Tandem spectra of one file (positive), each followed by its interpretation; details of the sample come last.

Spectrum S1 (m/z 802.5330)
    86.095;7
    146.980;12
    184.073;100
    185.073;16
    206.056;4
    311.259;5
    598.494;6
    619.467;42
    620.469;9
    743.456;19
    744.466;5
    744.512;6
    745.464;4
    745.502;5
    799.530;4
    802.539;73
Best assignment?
Fragment formulas: 743.456 C41H69NaO8P+, 311.259 C19H35O3+, 206.056 C5H14NNaO4P+. Composition C44H78NNaO8P+; not identified further. Class: Glycerophospholipids. tR 10.6 min.

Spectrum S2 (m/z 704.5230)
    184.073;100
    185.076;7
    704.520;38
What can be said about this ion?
Lipid: PC 30:1 (C38H74NO8P, [M+H]+). Only the total of carbons and double bonds is known. tR 10.7 min.

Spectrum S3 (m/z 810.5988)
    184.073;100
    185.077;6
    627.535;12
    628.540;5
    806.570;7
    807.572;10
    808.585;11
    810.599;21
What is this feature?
Assigned ions: 627.535 C41H71O4+, 184.073 C5H15NO4P+. Likely formula C46H84NO8P ([M+H]+, ion C46H85NO8P+). Class: Glycerophospholipids. tR 10.8 min.

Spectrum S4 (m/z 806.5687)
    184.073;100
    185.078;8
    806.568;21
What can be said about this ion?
Likely formula C46H80NO8P ([M+H]+, ion C46H81NO8P+). Class: Glycerophospholipids. tR 10.8 min.

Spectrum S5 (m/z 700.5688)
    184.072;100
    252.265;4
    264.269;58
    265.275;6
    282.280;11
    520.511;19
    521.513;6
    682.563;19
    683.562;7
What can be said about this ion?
Fragments: 682.563 C40H76NO7+, 264.269 C18H34N+. hexosylceramide; HexCer 18:1;O2/16:0; C40H77NO8; [M+H]+. tR 10.8 min.

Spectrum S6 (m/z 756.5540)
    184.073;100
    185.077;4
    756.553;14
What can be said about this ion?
[M+H]+ of PC 34:3, C42H78NO8P (rule-based lipid annotation). tR 11.3 min.

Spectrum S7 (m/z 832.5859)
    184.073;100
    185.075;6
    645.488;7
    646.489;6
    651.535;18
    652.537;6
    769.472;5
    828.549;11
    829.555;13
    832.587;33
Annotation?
Likely formula C48H82NO8P ([M+H]+, ion C48H83NO8P+). Class: Glycerophospholipids. tR 11.4 min.

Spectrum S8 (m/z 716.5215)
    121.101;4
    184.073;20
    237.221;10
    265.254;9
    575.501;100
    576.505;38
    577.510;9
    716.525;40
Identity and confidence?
Peaks explained: 575.501 C37H67O4+, 237.221 C16H29O+, 184.073 C5H15NO4P+. Composition C39H75NO8P+; not identified further. Class: Glycerophospholipids. tR 11.4 min.

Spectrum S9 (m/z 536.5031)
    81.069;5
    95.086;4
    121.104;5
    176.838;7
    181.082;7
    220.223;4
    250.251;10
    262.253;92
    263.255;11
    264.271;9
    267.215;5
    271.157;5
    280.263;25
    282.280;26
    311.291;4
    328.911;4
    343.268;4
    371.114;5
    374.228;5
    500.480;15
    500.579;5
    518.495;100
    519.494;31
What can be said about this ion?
Fragment formulas: 518.495 C34H64NO2+, 500.480 C34H62NO+, 282.280 C18H36NO+, 280.263 C18H34NO+, 262.253 C18H32N+, 250.251 C17H32N+. Likely formula C34H65NO3 ([M+H]+, ion C34H66NO3+). Class: Sphingolipids. tR 11.6 min.

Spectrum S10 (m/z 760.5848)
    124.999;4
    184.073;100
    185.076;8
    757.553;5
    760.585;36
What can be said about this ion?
Fragments: 184.073 C5H15NO4P+, 124.999 C2H6O4P+. Lipid: PC 34:1 (C42H82NO8P, [M+H]+). tR 11.7 min.

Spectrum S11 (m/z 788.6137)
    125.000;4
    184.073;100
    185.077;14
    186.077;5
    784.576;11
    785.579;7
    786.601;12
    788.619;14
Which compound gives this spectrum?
Fragment formulas: 184.073 C5H15NO4P+, 125.000 C2H6O4P+. [M+H]+ of PC 36:1, C44H86NO8P (rule-based lipid annotation). Only the total of carbons and double bonds is known. tR 11.7 min.

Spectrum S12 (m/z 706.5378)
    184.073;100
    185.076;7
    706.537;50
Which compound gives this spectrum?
Likely formula C38H76NO8P ([M+H]+, ion C38H77NO8P+). Class: Glycerophospholipids. tR 12.2 min.

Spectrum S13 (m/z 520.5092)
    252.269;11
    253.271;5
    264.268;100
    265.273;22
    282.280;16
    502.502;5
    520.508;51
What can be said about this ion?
Peaks explained: 264.268 C18H34N+, 252.269 C17H34N+. ceramide; Cer 18:1;O2/16:0; C34H67NO3; [M+H-H2O]+. Double-bond positions are not determined. tR 12.4 min.

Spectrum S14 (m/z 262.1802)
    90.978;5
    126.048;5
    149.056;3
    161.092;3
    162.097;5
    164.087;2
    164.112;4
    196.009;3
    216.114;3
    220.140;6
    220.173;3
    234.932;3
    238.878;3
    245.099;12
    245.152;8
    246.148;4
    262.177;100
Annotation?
No confident match or formula. tR 12.6 min.

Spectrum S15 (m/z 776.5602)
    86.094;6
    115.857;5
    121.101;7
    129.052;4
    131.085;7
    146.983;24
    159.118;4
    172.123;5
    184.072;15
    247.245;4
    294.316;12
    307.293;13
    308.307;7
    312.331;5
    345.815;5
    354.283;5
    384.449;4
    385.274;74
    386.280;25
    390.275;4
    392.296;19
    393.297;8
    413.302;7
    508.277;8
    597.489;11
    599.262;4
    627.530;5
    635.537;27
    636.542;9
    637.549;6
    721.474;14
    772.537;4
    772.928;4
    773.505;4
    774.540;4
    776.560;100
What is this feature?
Fragments: 385.274 C25H37O3+, 146.983 C4H4O4P+. Composition C45H79NO7P+; not identified further. Class: Glycerophospholipids. tR 12.8 min.

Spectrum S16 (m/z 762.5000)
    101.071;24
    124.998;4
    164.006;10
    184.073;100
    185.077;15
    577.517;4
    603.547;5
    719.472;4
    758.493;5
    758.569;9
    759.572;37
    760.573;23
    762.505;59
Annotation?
No annotation. tR 13.9 min.

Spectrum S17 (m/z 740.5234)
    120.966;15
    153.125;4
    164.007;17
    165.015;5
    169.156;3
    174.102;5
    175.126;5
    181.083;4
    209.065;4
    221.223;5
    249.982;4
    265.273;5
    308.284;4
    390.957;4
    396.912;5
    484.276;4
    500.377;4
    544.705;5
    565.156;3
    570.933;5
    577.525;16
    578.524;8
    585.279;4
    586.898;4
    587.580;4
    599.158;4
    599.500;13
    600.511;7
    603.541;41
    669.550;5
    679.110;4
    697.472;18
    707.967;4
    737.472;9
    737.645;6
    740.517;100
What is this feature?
Fragments: 600.511 C35H71NO4P+, 599.500 C39H67O4+. phosphatidylethanolamine; PE 36:4; C41H74NO8P; [M+H]+. Only the total of carbons and double bonds is known. tR 14.3 min.

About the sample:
Species: Mus musculus
Mass spectrometer: Bruker impact HD (Q-TOF)
Preparation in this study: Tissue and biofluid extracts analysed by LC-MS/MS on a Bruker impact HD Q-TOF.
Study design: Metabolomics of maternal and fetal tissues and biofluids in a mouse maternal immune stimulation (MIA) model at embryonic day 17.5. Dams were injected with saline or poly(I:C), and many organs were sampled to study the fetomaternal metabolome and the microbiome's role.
This injection: time: embryonic day 17.5
Title: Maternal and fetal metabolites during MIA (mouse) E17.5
Keywords: Microbiome, pregnancy, fetomaternal
